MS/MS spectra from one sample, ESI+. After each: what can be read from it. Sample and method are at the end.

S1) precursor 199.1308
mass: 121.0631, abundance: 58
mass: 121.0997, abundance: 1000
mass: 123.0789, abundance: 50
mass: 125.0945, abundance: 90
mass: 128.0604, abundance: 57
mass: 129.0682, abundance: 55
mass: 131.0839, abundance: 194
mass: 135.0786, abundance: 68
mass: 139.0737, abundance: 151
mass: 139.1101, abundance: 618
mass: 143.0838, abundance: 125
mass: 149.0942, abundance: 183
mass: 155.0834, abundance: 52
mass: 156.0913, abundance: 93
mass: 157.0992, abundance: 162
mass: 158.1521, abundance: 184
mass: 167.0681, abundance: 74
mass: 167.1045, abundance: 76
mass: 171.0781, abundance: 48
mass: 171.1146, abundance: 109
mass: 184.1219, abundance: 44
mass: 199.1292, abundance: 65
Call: Composition C11H19O3+; not identified further. Retention 527 s.
Peak assignments: m/z 121.0631 C8H9O+ (loss of C3H10O2); m/z 121.0997 C9H13+ (loss of C2H6O3); m/z 123.0789 C8H11O+ (loss of C3H8O2); m/z 125.0945 C8H13O+ (loss of C3H6O2); m/z 129.0682 C10H9+ (loss of CH10O3); m/z 131.0839 C10H11+ (loss of CH8O3); m/z 135.0786 C9H11O+ (loss of C2H8O2); m/z 139.0737 C8H11O2+ (loss of C3H8O); m/z 139.1101 C9H15O+ (loss of C2H4O2); m/z 149.0942 C10H13O+ (loss of CH6O2); m/z 167.1045 C10H15O2+ (loss of CH4O); m/z 199.1292 C11H19O3+ precursor

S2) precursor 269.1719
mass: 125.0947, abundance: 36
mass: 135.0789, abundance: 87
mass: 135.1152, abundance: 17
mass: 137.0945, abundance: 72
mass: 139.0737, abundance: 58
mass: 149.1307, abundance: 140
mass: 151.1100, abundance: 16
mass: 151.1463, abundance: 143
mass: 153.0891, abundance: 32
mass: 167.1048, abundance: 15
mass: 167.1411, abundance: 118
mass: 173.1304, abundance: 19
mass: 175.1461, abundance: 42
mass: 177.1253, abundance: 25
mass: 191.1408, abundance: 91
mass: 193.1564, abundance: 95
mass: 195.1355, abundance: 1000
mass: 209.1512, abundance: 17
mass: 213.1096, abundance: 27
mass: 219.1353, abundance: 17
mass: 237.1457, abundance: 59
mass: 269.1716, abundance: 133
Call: Composition C15H25O4+; not identified further. May be an in-source fragment. Retention 527 s.
Peak assignments: m/z 135.0789 C9H11O+ (loss of C6H14O3); m/z 137.0945 C9H13O+ (loss of C6H12O3); m/z 139.0737 C8H11O2+ (loss of C7H14O2); m/z 149.1307 C11H17+ (loss of C4H8O4); m/z 151.1463 C11H19+ (loss of C4H6O4); m/z 167.1411 C11H19O+ (loss of C4H6O3); m/z 175.1461 C13H19+ (loss of C2H6O4); m/z 191.1408 C13H19O+ (loss of C2H6O3); m/z 193.1564 C13H21O+ (loss of C2H4O3); m/z 195.1355 C12H19O2+ (loss of C3H6O2); m/z 237.1457 C14H21O3+ (loss of CH4O); m/z 269.1716 C15H25O4+ precursor

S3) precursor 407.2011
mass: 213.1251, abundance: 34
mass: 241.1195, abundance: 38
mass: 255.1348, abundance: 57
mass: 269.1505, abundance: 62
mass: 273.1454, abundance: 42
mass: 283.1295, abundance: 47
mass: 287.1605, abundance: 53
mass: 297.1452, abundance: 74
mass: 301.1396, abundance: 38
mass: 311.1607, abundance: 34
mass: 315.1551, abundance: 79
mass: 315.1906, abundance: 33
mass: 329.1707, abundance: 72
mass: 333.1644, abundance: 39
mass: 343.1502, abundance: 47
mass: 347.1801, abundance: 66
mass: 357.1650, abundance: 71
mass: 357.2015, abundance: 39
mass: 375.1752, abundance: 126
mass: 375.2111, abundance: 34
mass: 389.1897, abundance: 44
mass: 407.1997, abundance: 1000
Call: Ion C22H31O7+, likely [M+H]+ of C22H30O7; structure open. Retention 528 s.
Peak assignments: m/z 213.1251 C15H17O+ (loss of C7H14O6); m/z 241.1195 C16H17O2+ (loss of C6H14O5); m/z 255.1348 C17H19O2+ (loss of C5H12O5); m/z 269.1505 C18H21O2+ (loss of C4H10O5); m/z 273.1454 C17H21O3+ (loss of C5H10O4); m/z 287.1605 C18H23O3+ (loss of C4H8O4); m/z 297.1452 C19H21O3+ (loss of C3H10O4); m/z 301.1396 C18H21O4+ (loss of C4H10O3); m/z 311.1607 C20H23O3+ (loss of C2H8O4); m/z 315.1551 C19H23O4+ (loss of C3H8O3); m/z 315.1906 C20H27O3+ (loss of C2H4O4); m/z 329.1707 C20H25O4+ (loss of C2H6O3); m/z 343.1502 C20H23O5+ (loss of C2H8O2); m/z 347.1801 C20H27O5+ (loss of C2H4O2); m/z 357.1650 C21H25O5+ (loss of CH6O2); m/z 375.1752 C21H27O6+ (loss of CH4O); m/z 407.1997 C22H31O7+ precursor

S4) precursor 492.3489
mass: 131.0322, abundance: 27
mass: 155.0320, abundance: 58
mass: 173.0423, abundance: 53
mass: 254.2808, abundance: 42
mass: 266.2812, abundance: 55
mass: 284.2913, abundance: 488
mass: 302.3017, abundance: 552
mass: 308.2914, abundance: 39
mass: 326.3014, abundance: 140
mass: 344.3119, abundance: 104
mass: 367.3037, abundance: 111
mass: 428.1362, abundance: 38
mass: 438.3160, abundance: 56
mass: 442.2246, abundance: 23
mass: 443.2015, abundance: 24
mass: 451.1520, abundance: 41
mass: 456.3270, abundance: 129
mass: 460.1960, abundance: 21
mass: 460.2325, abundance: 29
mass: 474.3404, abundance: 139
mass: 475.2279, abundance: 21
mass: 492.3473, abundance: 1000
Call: Ion C25H50NO8+; neutral C25H49NO8, RDBE 2; structure open. Retention 528 s.
Peak assignments: m/z 131.0322 C5H7O4+; m/z 155.0320 C7H7O4+; m/z 173.0423 C7H9O5+; m/z 254.2808 C17H36N+; m/z 266.2812 C18H36N+; m/z 284.2913 C18H38NO+; m/z 302.3017 C18H40NO2+ (loss of C7H10O6); m/z 308.2914 C20H38NO+ (loss of C5H12O7); m/z 326.3014 C20H40NO2+ (loss of C5H10O6); m/z 344.3119 C20H42NO3+ (loss of C5H8O5); m/z 438.3160 C25H44NO5+ (loss of 3 H2O); m/z 456.3270 C25H46NO6+ (loss of 2 H2O); m/z 492.3473 C25H50NO8+ precursor

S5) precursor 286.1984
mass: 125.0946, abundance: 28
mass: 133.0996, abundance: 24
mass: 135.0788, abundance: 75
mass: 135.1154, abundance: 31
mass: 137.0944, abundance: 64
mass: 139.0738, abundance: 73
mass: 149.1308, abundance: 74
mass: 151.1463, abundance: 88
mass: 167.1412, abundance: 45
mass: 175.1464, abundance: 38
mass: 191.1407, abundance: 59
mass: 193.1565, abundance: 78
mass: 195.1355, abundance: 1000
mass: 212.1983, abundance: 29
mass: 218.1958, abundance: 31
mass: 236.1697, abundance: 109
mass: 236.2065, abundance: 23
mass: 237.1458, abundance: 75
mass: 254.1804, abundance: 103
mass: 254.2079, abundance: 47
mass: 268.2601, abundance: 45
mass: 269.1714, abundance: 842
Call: Composition C15H28NO4+; not identified further. Retention 529 s.
Peak assignments: m/z 135.0788 C9H11O+ (loss of C6H17NO3); m/z 137.0944 C9H13O+ (loss of C6H15NO3); m/z 139.0738 C8H11O2+ (loss of C7H17NO2); m/z 149.1308 C11H17+ (loss of C4H11NO4); m/z 151.1463 C11H19+ (loss of C4H9NO4); m/z 167.1412 C11H19O+ (loss of C4H9NO3); m/z 191.1407 C13H19O+ (loss of C2H9NO3); m/z 193.1565 C13H21O+ (loss of C2H7NO3); m/z 195.1355 C12H19O2+ (loss of C3H9NO2); m/z 237.1458 C14H21O3+ (loss of CH7NO); m/z 269.1714 C15H25O4+ (loss of NH3)

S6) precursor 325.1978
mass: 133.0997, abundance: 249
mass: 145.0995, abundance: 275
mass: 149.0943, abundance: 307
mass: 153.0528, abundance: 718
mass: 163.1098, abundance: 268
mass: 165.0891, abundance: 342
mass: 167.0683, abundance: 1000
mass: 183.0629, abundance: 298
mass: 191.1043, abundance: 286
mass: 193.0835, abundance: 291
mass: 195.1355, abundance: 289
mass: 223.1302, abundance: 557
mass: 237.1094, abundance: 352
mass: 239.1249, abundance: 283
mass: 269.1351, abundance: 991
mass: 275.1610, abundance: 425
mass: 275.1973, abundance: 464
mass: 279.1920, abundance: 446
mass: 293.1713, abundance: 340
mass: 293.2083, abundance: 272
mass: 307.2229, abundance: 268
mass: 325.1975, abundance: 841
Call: Composition C18H29O5+; not identified further. Retention 530 s.
Peak assignments: m/z 133.0997 C10H13+ (loss of C8H16O5); m/z 145.0995 C11H13+ (loss of C7H16O5); m/z 149.0943 C10H13O+ (loss of C8H16O4); m/z 153.0528 C8H9O3+ (loss of C10H20O2); m/z 163.1098 C11H15O+ (loss of C7H14O4); m/z 165.0891 C10H13O2+ (loss of C8H16O3); m/z 167.0683 C9H11O3+ (loss of C9H18O2); m/z 183.0629 C9H11O4+ (loss of C9H18O); m/z 191.1043 C12H15O2+ (loss of C6H14O3); m/z 193.0835 C11H13O3+ (loss of C7H16O2); m/z 195.1355 C12H19O2+ (loss of C6H10O3); m/z 223.1302 C13H19O3+ (loss of C5H10O2); m/z 237.1094 C13H17O4+ (loss of C5H12O); m/z 239.1249 C13H19O4+ (loss of C5H10O); m/z 269.1351 C14H21O5+ (loss of C4H8); m/z 275.1610 C17H23O3+ (loss of CH6O2); m/z 279.1920 C17H27O3+ (loss of CH2O2); m/z 293.1713 C17H25O4+ (loss of CH4O); m/z 325.1975 C18H29O5+ precursor

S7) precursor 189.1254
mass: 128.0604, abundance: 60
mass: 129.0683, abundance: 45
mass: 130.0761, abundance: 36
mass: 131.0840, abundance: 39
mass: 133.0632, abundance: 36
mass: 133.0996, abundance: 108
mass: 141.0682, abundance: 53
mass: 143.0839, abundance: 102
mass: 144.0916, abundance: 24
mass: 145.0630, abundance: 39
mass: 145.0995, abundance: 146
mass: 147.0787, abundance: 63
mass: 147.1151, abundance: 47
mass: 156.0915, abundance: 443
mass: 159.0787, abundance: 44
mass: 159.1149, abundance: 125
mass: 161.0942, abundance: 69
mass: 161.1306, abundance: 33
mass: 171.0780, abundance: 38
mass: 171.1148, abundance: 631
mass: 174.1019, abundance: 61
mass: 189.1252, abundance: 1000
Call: Composition C13H17O+; not identified further. Retention 530 s.
Peak assignments: m/z 129.0683 C10H9+ (loss of C3H8O); m/z 131.0840 C10H11+ (loss of C3H6O); m/z 133.0632 C9H9O+ (loss of C4H8); m/z 133.0996 C10H13+ (loss of C3H4O); m/z 141.0682 C11H9+ (loss of C2H8O); m/z 143.0839 C11H11+ (loss of C2H6O); m/z 145.0630 C10H9O+ (loss of C3H8); m/z 145.0995 C11H13+ (loss of C2H4O); m/z 147.0787 C10H11O+ (loss of C3H6); m/z 147.1151 C11H15+ (loss of C2H2O); m/z 156.0915 C12H12+•; m/z 159.0787 C11H11O+ (loss of C2H6); m/z 159.1149 C12H15+ (loss of CH2O); m/z 161.0942 C11H13O+ (loss of C2H4); m/z 161.1306 C12H17+ (loss of CO); m/z 171.1148 C13H15+ (loss of H2O); m/z 189.1252 C13H17O+ precursor

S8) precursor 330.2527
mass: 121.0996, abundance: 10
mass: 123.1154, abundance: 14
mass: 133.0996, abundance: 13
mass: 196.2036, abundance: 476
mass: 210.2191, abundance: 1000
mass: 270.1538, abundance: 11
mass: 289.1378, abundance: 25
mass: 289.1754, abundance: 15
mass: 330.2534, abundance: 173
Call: Not annotated. Retention 530 s.

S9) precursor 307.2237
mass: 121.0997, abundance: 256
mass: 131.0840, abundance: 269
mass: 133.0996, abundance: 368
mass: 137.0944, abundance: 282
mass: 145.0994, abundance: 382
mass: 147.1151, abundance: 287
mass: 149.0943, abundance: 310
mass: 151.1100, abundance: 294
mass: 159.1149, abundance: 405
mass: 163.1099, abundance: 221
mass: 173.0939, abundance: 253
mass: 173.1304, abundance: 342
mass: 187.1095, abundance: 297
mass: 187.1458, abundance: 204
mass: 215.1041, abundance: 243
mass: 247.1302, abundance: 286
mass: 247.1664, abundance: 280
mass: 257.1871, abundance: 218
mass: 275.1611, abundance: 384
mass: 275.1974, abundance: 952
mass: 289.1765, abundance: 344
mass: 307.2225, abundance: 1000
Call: Composition C19H31O3+; not identified further. Retention 531 s.
Peak assignments: m/z 121.0997 C9H13+ (loss of C10H18O3); m/z 131.0840 C10H11+ (loss of C9H20O3); m/z 133.0996 C10H13+ (loss of C9H18O3); m/z 137.0944 C9H13O+ (loss of C10H18O2); m/z 145.0994 C11H13+ (loss of C8H18O3); m/z 147.1151 C11H15+ (loss of C8H16O3); m/z 149.0943 C10H13O+ (loss of C9H18O2); m/z 151.1100 C10H15O+ (loss of C9H16O2); m/z 159.1149 C12H15+ (loss of C7H16O3); m/z 163.1099 C11H15O+ (loss of C8H16O2); m/z 173.1304 C13H17+ (loss of C6H14O3); m/z 187.1458 C14H19+ (loss of C5H12O3); m/z 247.1664 C16H23O2+ (loss of C3H8O); m/z 257.1871 C18H25O+ (loss of CH6O2); m/z 275.1974 C18H27O2+ (loss of CH4O); m/z 307.2225 C19H31O3+ precursor

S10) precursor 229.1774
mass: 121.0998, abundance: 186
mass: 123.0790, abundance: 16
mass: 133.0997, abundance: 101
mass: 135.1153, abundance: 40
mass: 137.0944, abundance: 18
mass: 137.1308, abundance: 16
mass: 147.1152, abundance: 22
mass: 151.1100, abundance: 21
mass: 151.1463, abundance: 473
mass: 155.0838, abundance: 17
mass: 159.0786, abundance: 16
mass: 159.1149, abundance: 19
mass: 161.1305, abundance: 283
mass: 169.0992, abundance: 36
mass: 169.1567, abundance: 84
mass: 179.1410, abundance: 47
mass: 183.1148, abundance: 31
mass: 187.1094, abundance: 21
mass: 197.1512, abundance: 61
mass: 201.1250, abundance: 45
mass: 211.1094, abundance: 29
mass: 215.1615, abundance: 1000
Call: Ion C13H25O3+, likely [M+H]+ of C13H24O3; structure open. Retention 532 s.
Peak assignments: m/z 121.0998 C9H13+ (loss of C4H12O3); m/z 133.0997 C10H13+ (loss of C3H12O3); m/z 135.1153 C10H15+ (loss of C3H10O3); m/z 151.1463 C11H19+ (loss of C2H6O3); m/z 161.1305 C12H17+ (loss of CH8O3); m/z 169.1567 C11H21O+ (loss of C2H4O2); m/z 179.1410 C12H19O+ (loss of CH6O2); m/z 197.1512 C12H21O2+ (loss of CH4O); m/z 215.1615 C12H23O3+ (loss of CH2)

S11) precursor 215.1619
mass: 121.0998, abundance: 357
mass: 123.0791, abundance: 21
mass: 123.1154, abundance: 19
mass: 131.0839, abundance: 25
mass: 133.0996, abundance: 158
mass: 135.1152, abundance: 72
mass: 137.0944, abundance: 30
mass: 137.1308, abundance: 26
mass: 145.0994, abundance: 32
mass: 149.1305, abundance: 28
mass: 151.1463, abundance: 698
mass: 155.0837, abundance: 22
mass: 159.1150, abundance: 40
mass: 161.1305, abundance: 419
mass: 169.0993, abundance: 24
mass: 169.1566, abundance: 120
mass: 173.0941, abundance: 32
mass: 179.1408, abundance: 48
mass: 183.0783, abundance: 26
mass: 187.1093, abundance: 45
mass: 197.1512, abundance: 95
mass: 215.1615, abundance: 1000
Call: Composition C12H23O3+; not identified further. Retention 532 s.
Peak assignments: m/z 121.0998 C9H13+ (loss of C3H10O3); m/z 133.0996 C10H13+ (loss of C2H10O3); m/z 135.1152 C10H15+ (loss of C2H8O3); m/z 137.0944 C9H13O+ (loss of C3H10O2); m/z 145.0994 C11H13+ (loss of CH10O3); m/z 151.1463 C11H19+ (loss of CH2O2 + H2O); m/z 161.1305 C12H17+ (loss of 3 H2O); m/z 169.1566 C11H21O+ (loss of CH2O2); m/z 179.1408 C12H19O+ (loss of 2 H2O); m/z 197.1512 C12H21O2+ (loss of H2O); m/z 215.1615 C12H23O3+ precursor

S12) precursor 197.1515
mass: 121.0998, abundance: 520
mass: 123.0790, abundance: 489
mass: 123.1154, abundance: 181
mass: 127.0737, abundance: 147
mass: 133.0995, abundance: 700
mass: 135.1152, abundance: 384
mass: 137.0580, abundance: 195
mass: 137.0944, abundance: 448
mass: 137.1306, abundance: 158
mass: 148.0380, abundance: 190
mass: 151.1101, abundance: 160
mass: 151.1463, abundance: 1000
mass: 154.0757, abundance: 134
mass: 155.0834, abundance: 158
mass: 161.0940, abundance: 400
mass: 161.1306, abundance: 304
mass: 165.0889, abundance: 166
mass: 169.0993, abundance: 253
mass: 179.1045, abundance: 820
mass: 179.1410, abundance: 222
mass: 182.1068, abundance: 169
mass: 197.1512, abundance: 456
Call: Composition C12H21O2+; not identified further. Retention 533 s.
Peak assignments: m/z 121.0998 C9H13+ (loss of C3H8O2); m/z 123.0790 C8H11O+ (loss of C4H10O); m/z 123.1154 C9H15+ (loss of C3H6O2); m/z 127.0737 C7H11O2+ (loss of C5H10); m/z 133.0995 C10H13+ (loss of C2H8O2); m/z 135.1152 C10H15+ (loss of C2H6O2); m/z 137.0944 C9H13O+ (loss of C3H8O); m/z 137.1306 C10H17+ (loss of C2H4O2); m/z 151.1101 C10H15O+ (loss of C2H6O); m/z 151.1463 C11H19+ (loss of CH2O2); m/z 161.1306 C12H17+ (loss of 2 H2O); m/z 179.1410 C12H19O+ (loss of H2O); m/z 197.1512 C12H21O2+ precursor

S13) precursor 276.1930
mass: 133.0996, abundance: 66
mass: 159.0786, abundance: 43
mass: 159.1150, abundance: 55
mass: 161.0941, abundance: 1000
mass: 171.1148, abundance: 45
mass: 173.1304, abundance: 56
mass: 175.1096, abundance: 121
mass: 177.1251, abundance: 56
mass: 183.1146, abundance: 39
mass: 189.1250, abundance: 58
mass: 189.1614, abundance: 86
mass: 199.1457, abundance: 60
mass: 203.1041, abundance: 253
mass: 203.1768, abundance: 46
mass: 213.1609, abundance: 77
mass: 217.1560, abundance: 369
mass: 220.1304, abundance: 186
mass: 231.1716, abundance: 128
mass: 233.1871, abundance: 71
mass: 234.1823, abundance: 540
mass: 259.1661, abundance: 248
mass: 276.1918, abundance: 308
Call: Composition C17H26NO2+; not identified further. Retention 533 s.
Peak assignments: m/z 133.0996 C10H13+ (loss of C7H13NO2); m/z 159.0786 C11H11O+ (loss of C6H15NO); m/z 159.1150 C12H15+ (loss of C5H11NO2); m/z 161.0941 C11H13O+ (loss of C6H13NO); m/z 171.1148 C13H15+ (loss of C4H11NO2); m/z 173.1304 C13H17+ (loss of C4H9NO2); m/z 175.1096 C12H15O+ (loss of C5H11NO); m/z 177.1251 C12H17O+ (loss of C5H9NO); m/z 189.1250 C13H17O+ (loss of C4H9NO); m/z 189.1614 C14H21+ (loss of C3H5NO2); m/z 199.1457 C15H19+ (loss of C2H7NO2); m/z 203.1041 C13H15O2+ (loss of C4H11N); m/z 203.1768 C15H23+ (loss of C2H3NO2); m/z 213.1609 C16H21+ (loss of CH5NO2); m/z 217.1560 C15H21O+ (loss of C2H5NO); m/z 220.1304 C13H18NO2+ (loss of C4H8); m/z 231.1716 C16H23O+ (loss of CH3NO); m/z 233.1871 C16H25O+ (loss of HNCO); m/z 234.1823 C15H24NO+ (loss of C2H2O); m/z 259.1661 C17H23O2+ (loss of NH3); m/z 276.1918 C17H26NO2+ precursor

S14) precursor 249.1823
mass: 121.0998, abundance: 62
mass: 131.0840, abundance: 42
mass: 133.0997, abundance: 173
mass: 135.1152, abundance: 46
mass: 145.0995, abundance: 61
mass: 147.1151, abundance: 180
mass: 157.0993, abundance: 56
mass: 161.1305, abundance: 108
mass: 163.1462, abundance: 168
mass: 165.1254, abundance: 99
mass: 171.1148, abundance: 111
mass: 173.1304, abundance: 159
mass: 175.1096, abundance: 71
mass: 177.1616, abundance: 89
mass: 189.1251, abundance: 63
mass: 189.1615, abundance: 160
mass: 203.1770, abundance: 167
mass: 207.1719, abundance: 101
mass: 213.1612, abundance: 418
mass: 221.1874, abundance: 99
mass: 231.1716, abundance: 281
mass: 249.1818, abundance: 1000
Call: Composition C16H25O2+; not identified further. Retention 534 s.
Peak assignments: m/z 121.0998 C9H13+ (loss of C7H12O2); m/z 131.0840 C10H11+ (loss of C6H14O2); m/z 133.0997 C10H13+ (loss of C6H12O2); m/z 135.1152 C10H15+ (loss of C6H10O2); m/z 145.0995 C11H13+ (loss of C5H12O2); m/z 147.1151 C11H15+ (loss of C5H10O2); m/z 161.1305 C12H17+ (loss of C4H8O2); m/z 163.1462 C12H19+ (loss of C4H6O2); m/z 165.1254 C11H17O+ (loss of C5H8O); m/z 171.1148 C13H15+ (loss of C3H10O2); m/z 173.1304 C13H17+ (loss of C3H8O2); m/z 175.1096 C12H15O+ (loss of C4H10O); m/z 177.1616 C13H21+ (loss of C3H4O2); m/z 189.1251 C13H17O+ (loss of C3H8O); m/z 189.1615 C14H21+ (loss of C2H4O2); m/z 203.1770 C15H23+ (loss of CH2O2); m/z 207.1719 C14H23O+ (loss of C2H2O); m/z 213.1612 C16H21+ (loss of 2 H2O); m/z 221.1874 C15H25O+ (loss of CO); m/z 231.1716 C16H23O+ (loss of H2O); m/z 249.1818 C16H25O2+ precursor

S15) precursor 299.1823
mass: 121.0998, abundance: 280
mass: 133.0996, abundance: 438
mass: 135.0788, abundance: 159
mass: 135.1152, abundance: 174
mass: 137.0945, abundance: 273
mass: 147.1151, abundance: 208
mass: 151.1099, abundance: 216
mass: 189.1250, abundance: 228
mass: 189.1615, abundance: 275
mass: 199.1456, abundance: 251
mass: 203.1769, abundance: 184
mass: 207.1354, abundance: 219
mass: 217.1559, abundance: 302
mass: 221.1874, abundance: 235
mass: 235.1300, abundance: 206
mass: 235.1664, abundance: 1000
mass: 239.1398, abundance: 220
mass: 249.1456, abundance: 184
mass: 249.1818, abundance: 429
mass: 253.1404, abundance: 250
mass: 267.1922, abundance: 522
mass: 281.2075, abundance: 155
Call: Composition C16H27O5+; not identified further. Retention 535 s.
Peak assignments: m/z 121.0998 C9H13+ (loss of C7H14O5); m/z 133.0996 C10H13+ (loss of C6H14O5); m/z 135.0788 C9H11O+ (loss of C7H16O4); m/z 135.1152 C10H15+ (loss of C6H12O5); m/z 137.0945 C9H13O+ (loss of C7H14O4); m/z 147.1151 C11H15+ (loss of C5H12O5); m/z 151.1099 C10H15O+ (loss of C6H12O4); m/z 189.1250 C13H17O+ (loss of C3H10O4); m/z 189.1615 C14H21+ (loss of C2H6O5); m/z 199.1456 C15H19+ (loss of CH8O5); m/z 203.1769 C15H23+ (loss of CH4O5); m/z 207.1354 C13H19O2+ (loss of C3H8O3); m/z 217.1559 C15H21O+ (loss of CH6O4); m/z 221.1874 C15H25O+ (loss of CH2O4); m/z 235.1300 C14H19O3+ (loss of C2H8O2); m/z 235.1664 C15H23O2+ (loss of CH2O2 + H2O); m/z 249.1456 C15H21O3+ (loss of CH6O2); m/z 253.1404 C14H21O4+ (loss of C2H6O)
Possible structures for C16H26O5 [M+H]+ (probability): Artemether, COC1OC2OC3(C)CCC4C(C)CCC(C1C)C24OO3 (0.29); 3-O-formyl inonotic acid A, CC(=CCCC(C)C(=O)O)C1CCC(C)(O)C(OC=O)C1 (0.06); COC1OC2OC3(C)OC24C(CC3O)C(C)CCC4C1C (0.05); CCOC1OC(=O)C(C)C2CCC(C)C3CCCOOC132 (0.04); not listed (0.56)

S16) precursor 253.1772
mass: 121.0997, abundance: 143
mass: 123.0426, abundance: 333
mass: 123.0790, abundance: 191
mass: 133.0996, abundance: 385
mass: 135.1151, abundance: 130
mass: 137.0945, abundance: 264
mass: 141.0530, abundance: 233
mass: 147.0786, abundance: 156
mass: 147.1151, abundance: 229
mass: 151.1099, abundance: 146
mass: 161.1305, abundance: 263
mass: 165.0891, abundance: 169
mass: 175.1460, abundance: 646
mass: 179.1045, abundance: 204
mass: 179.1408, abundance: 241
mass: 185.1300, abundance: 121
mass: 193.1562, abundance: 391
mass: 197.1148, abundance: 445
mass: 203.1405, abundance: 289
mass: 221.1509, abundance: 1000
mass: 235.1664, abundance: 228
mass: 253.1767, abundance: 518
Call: Ion C15H25O3+, likely [M+H]+ of C15H24O3; structure open. Retention 536 s.
Peak assignments: m/z 121.0997 C9H13+ (loss of C6H12O3); m/z 123.0426 C7H7O2+ (loss of C8H18O); m/z 123.0790 C8H11O+ (loss of C7H14O2); m/z 133.0996 C10H13+ (loss of C5H12O3); m/z 135.1151 C10H15+ (loss of C5H10O3); m/z 137.0945 C9H13O+ (loss of C6H12O2); m/z 141.0530 C7H9O3+ (loss of C8H16); m/z 147.1151 C11H15+ (loss of C4H10O3); m/z 151.1099 C10H15O+ (loss of C5H10O2); m/z 161.1305 C12H17+ (loss of C3H8O3); m/z 165.0891 C10H13O2+ (loss of C5H12O); m/z 175.1460 C13H19+ (loss of C2H6O3); m/z 179.1045 C11H15O2+ (loss of C4H10O); m/z 179.1408 C12H19O+ (loss of C3H6O2); m/z 185.1300 C14H17+ (loss of CH8O3); m/z 193.1562 C13H21O+ (loss of C2H4O2); m/z 197.1148 C11H17O3+ (loss of C4H8); m/z 203.1405 C14H19O+ (loss of CH6O2); m/z 221.1509 C14H21O2+ (loss of CH4O); m/z 235.1664 C15H23O2+ (loss of H2O); m/z 253.1767 C15H25O3+ precursor

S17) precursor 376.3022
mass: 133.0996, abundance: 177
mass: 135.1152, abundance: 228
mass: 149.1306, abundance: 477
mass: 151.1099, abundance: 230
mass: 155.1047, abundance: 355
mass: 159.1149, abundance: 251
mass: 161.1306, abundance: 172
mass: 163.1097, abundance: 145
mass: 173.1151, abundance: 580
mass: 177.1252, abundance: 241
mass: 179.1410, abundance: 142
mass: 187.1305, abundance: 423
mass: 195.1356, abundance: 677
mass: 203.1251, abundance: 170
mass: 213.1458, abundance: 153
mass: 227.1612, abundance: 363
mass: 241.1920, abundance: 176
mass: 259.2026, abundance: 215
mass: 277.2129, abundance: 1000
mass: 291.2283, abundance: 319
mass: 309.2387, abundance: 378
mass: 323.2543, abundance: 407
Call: Ion C20H42NO5+, likely [M+NH4]+ of C20H38O5; structure open. Retention 536 s.
Peak assignments: m/z 133.0996 C10H13+; m/z 135.1152 C10H15+; m/z 149.1306 C11H17+; m/z 151.1099 C10H15O+; m/z 155.1047 C9H15O2+; m/z 159.1149 C12H15+; m/z 161.1306 C12H17+; m/z 163.1097 C11H15O+; m/z 173.1151 C9H17O3+; m/z 177.1252 C12H17O+ (loss of C8H25NO4); m/z 179.1410 C12H19O+ (loss of C8H23NO4); m/z 187.1305 C10H19O3+ (loss of C10H23NO2); m/z 195.1356 C12H19O2+ (loss of C8H23NO3); m/z 203.1251 C10H19O4+ (loss of C10H23NO); m/z 259.2026 C18H27O+ (loss of C2H15NO4); m/z 277.2129 C18H29O2+ (loss of C2H13NO3); m/z 291.2283 C19H31O2+ (loss of CH11NO3); m/z 309.2387 C19H33O3+ (loss of CH9NO2); m/z 323.2543 C20H35O3+ (loss of 2 H2O + NH3)

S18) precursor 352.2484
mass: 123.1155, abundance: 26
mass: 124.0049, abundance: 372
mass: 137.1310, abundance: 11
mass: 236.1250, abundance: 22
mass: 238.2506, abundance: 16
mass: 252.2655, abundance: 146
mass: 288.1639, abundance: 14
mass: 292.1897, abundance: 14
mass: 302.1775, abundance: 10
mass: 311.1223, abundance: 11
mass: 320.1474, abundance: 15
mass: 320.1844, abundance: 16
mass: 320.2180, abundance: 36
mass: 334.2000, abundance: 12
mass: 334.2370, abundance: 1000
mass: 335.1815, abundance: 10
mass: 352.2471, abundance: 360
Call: Composition C17H38NO4S+; not identified further. Likely class: Organic sulfonic acids and derivatives. Retention 537 s.
Peak assignments: m/z 124.0049 C2H6NO3S+; m/z 252.2655 C17H34N+ (loss of H4O4S); m/z 334.2370 C17H36NO3S+ (loss of H2O); m/z 352.2471 C17H38NO4S+ precursor

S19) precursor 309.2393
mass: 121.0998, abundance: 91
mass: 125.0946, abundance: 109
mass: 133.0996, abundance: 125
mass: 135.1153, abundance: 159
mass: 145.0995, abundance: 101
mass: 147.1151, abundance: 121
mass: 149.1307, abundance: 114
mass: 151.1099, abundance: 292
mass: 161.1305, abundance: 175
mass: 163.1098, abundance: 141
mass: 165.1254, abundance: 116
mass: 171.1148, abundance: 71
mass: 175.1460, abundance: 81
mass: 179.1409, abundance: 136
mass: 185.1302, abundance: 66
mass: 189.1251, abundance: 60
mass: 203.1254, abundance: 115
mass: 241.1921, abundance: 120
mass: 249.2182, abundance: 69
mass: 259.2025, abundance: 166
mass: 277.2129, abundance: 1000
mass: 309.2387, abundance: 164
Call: Composition C19H33O3+; not identified further. Likely class: Fatty Acyls. Retention 538 s.
Peak assignments: m/z 121.0998 C9H13+ (loss of C10H20O3); m/z 125.0946 C8H13O+ (loss of C11H20O2); m/z 133.0996 C10H13+ (loss of C9H20O3); m/z 135.1153 C10H15+ (loss of C9H18O3); m/z 145.0995 C11H13+ (loss of C8H20O3); m/z 147.1151 C11H15+ (loss of C8H18O3); m/z 149.1307 C11H17+ (loss of C8H16O3); m/z 151.1099 C10H15O+ (loss of C9H18O2); m/z 161.1305 C12H17+ (loss of C7H16O3); m/z 163.1098 C11H15O+ (loss of C8H18O2); m/z 165.1254 C11H17O+ (loss of C8H16O2); m/z 175.1460 C13H19+ (loss of C6H14O3); m/z 179.1409 C12H19O+ (loss of C7H14O2); m/z 241.1921 C18H25+ (loss of CH8O3); m/z 249.2182 C17H29O+ (loss of C2H4O2); m/z 259.2025 C18H27O+ (loss of CH6O2); m/z 277.2129 C18H29O2+ (loss of CH4O); m/z 309.2387 C19H33O3+ precursor

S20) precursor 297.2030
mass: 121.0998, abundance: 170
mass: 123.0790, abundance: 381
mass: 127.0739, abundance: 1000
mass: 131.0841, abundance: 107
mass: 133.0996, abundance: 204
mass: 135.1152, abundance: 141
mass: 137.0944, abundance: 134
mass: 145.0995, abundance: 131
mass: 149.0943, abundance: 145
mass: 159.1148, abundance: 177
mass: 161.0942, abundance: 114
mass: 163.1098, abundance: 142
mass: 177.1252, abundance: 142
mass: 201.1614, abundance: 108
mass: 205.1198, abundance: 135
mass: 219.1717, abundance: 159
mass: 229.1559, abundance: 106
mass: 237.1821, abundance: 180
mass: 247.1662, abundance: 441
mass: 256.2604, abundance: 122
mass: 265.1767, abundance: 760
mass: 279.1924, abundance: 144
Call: Composition C17H29O4+; not identified further. Retention 538 s.
Peak assignments: m/z 121.0998 C9H13+ (loss of C8H16O4); m/z 123.0790 C8H11O+ (loss of C9H18O3); m/z 127.0739 C7H11O2+ (loss of C10H18O2); m/z 131.0841 C10H11+ (loss of C7H18O4); m/z 133.0996 C10H13+ (loss of C7H16O4); m/z 135.1152 C10H15+ (loss of C7H14O4); m/z 137.0944 C9H13O+ (loss of C8H16O3); m/z 145.0995 C11H13+ (loss of C6H16O4); m/z 149.0943 C10H13O+ (loss of C7H16O3); m/z 159.1148 C12H15+ (loss of C5H14O4); m/z 161.0942 C11H13O+ (loss of C6H16O3); m/z 163.1098 C11H15O+ (loss of C6H14O3); m/z 177.1252 C12H17O+ (loss of C5H12O3); m/z 201.1614 C15H21+ (loss of C2H8O4); m/z 219.1717 C15H23O+ (loss of C2H6O3); m/z 229.1559 C16H21O+ (loss of CH8O3); m/z 237.1821 C15H25O2+ (loss of C2H4O2); m/z 247.1662 C16H23O2+ (loss of CH6O2); m/z 265.1767 C16H25O3+ (loss of CH4O); m/z 279.1924 C17H27O3+ (loss of H2O)

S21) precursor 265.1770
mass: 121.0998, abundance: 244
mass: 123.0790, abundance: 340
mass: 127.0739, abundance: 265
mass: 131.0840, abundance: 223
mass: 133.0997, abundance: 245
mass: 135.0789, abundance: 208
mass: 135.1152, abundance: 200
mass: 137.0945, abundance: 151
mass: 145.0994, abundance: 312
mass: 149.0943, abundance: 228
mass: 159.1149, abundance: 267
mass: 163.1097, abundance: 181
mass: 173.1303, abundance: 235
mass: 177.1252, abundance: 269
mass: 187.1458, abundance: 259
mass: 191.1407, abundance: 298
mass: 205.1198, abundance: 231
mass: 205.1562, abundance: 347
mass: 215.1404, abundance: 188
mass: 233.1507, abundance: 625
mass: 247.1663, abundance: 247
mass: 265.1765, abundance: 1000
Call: Composition C16H25O3+; not identified further. Possibly an in-source product of S20. Retention 538 s.
Peak assignments: m/z 121.0998 C9H13+ (loss of C7H12O3); m/z 123.0790 C8H11O+ (loss of C8H14O2); m/z 127.0739 C7H11O2+ (loss of C9H14O); m/z 131.0840 C10H11+ (loss of C6H14O3); m/z 133.0997 C10H13+ (loss of C6H12O3); m/z 135.0789 C9H11O+ (loss of C7H14O2); m/z 135.1152 C10H15+ (loss of C6H10O3); m/z 137.0945 C9H13O+ (loss of C7H12O2); m/z 145.0994 C11H13+ (loss of C5H12O3); m/z 149.0943 C10H13O+ (loss of C6H12O2); m/z 159.1149 C12H15+ (loss of C4H10O3); m/z 163.1097 C11H15O+ (loss of C5H10O2); m/z 173.1303 C13H17+ (loss of C3H8O3); m/z 177.1252 C12H17O+ (loss of C4H8O2); m/z 187.1458 C14H19+ (loss of C2H6O3); m/z 191.1407 C13H19O+ (loss of C3H6O2); m/z 205.1198 C13H17O2+ (loss of C3H8O); m/z 205.1562 C14H21O+ (loss of C2H4O2); m/z 215.1404 C15H19O+ (loss of CH6O2); m/z 233.1507 C15H21O2+ (loss of CH4O); m/z 247.1663 C16H23O2+ (loss of H2O); m/z 265.1765 C16H25O3+ precursor

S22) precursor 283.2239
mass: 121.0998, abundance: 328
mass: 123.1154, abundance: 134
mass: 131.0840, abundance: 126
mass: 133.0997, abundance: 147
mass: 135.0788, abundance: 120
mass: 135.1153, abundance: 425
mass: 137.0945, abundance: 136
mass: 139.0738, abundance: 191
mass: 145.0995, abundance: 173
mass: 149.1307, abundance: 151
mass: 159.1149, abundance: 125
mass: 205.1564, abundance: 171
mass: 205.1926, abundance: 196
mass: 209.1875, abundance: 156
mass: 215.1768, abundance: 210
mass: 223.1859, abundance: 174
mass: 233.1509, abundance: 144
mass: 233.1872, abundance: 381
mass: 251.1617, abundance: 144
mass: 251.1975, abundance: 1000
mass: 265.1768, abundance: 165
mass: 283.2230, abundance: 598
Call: Composition C17H31O3+; not identified further. Retention 539 s.
Peak assignments: m/z 121.0998 C9H13+ (loss of C8H18O3); m/z 123.1154 C9H15+ (loss of C8H16O3); m/z 131.0840 C10H11+ (loss of C7H20O3); m/z 133.0997 C10H13+ (loss of C7H18O3); m/z 135.0788 C9H11O+ (loss of C8H20O2); m/z 135.1153 C10H15+ (loss of C7H16O3); m/z 137.0945 C9H13O+ (loss of C8H18O2); m/z 139.0738 C8H11O2+ (loss of C9H20O); m/z 145.0995 C11H13+ (loss of C6H18O3); m/z 149.1307 C11H17+ (loss of C6H14O3); m/z 205.1564 C14H21O+ (loss of C3H10O2); m/z 205.1926 C15H25+ (loss of C2H6O3); m/z 209.1875 C14H25O+ (loss of C3H6O2); m/z 215.1768 C16H23+ (loss of CH8O3); m/z 233.1872 C16H25O+ (loss of CH6O2); m/z 251.1975 C16H27O2+ (loss of CH4O); m/z 283.2230 C17H31O3+ precursor

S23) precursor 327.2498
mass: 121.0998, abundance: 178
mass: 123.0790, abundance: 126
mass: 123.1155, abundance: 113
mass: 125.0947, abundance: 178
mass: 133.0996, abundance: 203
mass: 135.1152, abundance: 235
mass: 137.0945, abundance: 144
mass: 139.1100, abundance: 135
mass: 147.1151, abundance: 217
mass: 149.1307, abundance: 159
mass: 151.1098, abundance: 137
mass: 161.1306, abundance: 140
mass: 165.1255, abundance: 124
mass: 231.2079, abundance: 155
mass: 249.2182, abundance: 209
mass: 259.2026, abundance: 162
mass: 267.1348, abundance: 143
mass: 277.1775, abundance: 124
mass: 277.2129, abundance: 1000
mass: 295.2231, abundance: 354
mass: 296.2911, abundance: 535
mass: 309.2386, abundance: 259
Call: Ion C19H35O4+, likely [M+H]+ of C19H34O4; structure open. Retention 540 s.
Peak assignments: m/z 121.0998 C9H13+; m/z 123.0790 C8H11O+; m/z 123.1155 C9H15+; m/z 125.0947 C8H13O+; m/z 133.0996 C10H13+ (loss of C9H22O4); m/z 135.1152 C10H15+ (loss of C9H20O4); m/z 137.0945 C9H13O+ (loss of C10H22O3); m/z 139.1100 C9H15O+ (loss of C10H20O3); m/z 147.1151 C11H15+ (loss of C8H20O4); m/z 149.1307 C11H17+ (loss of C8H18O4); m/z 151.1098 C10H15O+ (loss of C9H20O3); m/z 161.1306 C12H17+ (loss of C7H18O4); m/z 165.1255 C11H17O+ (loss of C8H18O3); m/z 231.2079 C17H27+ (loss of C2H8O4); m/z 249.2182 C17H29O+ (loss of C2H6O3); m/z 259.2026 C18H27O+ (loss of CH8O3); m/z 277.2129 C18H29O2+ (loss of CH6O2); m/z 295.2231 C18H31O3+ (loss of CH4O); m/z 309.2386 C19H33O3+ (loss of H2O)

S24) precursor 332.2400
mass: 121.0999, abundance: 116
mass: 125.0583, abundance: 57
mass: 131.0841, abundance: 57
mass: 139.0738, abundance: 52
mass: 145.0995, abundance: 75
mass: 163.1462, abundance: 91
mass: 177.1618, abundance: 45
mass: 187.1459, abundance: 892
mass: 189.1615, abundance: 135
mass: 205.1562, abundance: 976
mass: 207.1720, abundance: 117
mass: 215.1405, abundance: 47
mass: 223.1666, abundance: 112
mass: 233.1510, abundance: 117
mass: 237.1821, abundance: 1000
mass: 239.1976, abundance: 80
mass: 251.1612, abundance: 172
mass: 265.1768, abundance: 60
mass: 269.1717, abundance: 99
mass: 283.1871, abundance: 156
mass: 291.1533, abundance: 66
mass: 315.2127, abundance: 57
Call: Composition C17H34NO5+; not identified further. Retention 542 s.
Peak assignments: m/z 121.0999 C9H13+; m/z 125.0583 C7H9O2+; m/z 131.0841 C10H11+; m/z 139.0738 C8H11O2+ (loss of C9H23NO3); m/z 145.0995 C11H13+ (loss of C6H21NO5); m/z 163.1462 C12H19+ (loss of C5H15NO5); m/z 177.1618 C13H21+ (loss of C4H13NO5); m/z 187.1459 C14H19+ (loss of C3H15NO5); m/z 189.1615 C14H21+ (loss of C3H13NO5); m/z 205.1562 C14H21O+ (loss of C3H13NO4); m/z 207.1720 C14H23O+ (loss of C3H11NO4); m/z 215.1405 C15H19O+ (loss of C2H15NO4); m/z 223.1666 C14H23O2+ (loss of C3H11NO3); m/z 233.1510 C15H21O2+ (loss of C2H13NO3); m/z 237.1821 C15H25O2+ (loss of C2H9NO3); m/z 239.1976 C15H27O2+ (loss of C2H7NO3); m/z 251.1612 C15H23O3+ (loss of C2H11NO2); m/z 265.1768 C16H25O3+ (loss of CH9NO2); m/z 269.1717 C15H25O4+ (loss of C2H9NO); m/z 283.1871 C16H27O4+ (loss of CH7NO); m/z 315.2127 C17H31O5+ (loss of NH3)

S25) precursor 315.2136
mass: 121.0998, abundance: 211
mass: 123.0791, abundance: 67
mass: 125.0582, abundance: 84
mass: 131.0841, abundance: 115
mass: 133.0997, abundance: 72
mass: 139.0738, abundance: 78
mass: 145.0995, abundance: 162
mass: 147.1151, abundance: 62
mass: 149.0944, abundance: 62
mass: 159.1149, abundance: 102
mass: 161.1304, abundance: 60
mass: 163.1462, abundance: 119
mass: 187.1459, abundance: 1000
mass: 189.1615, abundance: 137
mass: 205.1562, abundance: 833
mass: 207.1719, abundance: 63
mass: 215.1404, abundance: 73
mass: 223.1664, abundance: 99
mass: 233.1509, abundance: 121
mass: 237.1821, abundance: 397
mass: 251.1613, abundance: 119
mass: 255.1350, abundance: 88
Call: Ion C17H31O5+, likely [M+H]+ of C17H30O5; structure open. Retention 542 s.
Peak assignments: m/z 121.0998 C9H13+ (loss of C8H18O5); m/z 123.0791 C8H11O+ (loss of C9H20O4); m/z 125.0582 C7H9O2+ (loss of C10H22O3); m/z 131.0841 C10H11+ (loss of C7H20O5); m/z 133.0997 C10H13+ (loss of C7H18O5); m/z 139.0738 C8H11O2+ (loss of C9H20O3); m/z 145.0995 C11H13+ (loss of C6H18O5); m/z 147.1151 C11H15+ (loss of C6H16O5); m/z 149.0944 C10H13O+ (loss of C7H18O4); m/z 159.1149 C12H15+ (loss of C5H16O5); m/z 161.1304 C12H17+ (loss of C5H14O5); m/z 163.1462 C12H19+ (loss of C5H12O5); m/z 187.1459 C14H19+ (loss of C3H12O5); m/z 189.1615 C14H21+ (loss of C3H10O5); m/z 205.1562 C14H21O+ (loss of C3H10O4); m/z 207.1719 C14H23O+ (loss of C3H8O4); m/z 215.1404 C15H19O+ (loss of C2H12O4); m/z 223.1664 C14H23O2+ (loss of C3H8O3); m/z 233.1509 C15H21O2+ (loss of C2H10O3); m/z 237.1821 C15H25O2+ (loss of C2H6O3); m/z 251.1613 C15H23O3+ (loss of C2H8O2)

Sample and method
MS platform: Orbitrap Fusion
Study design: Interlaboratory comparison of LC-MS profiling of marine dissolved organic matter and algal extracts. Samples include algal extract alone, a marine DOM matrix, and mixtures of algal extract with the matrix at different proportions.
Preparation in this study: Positive mode LC-MS/MS on an Orbitrap Fusion; MS2 acquisition.
Method: positive mode, MS2, Orbitrap Fusion
Dataset: DOM Interlab-LCMS 2021 - lab20
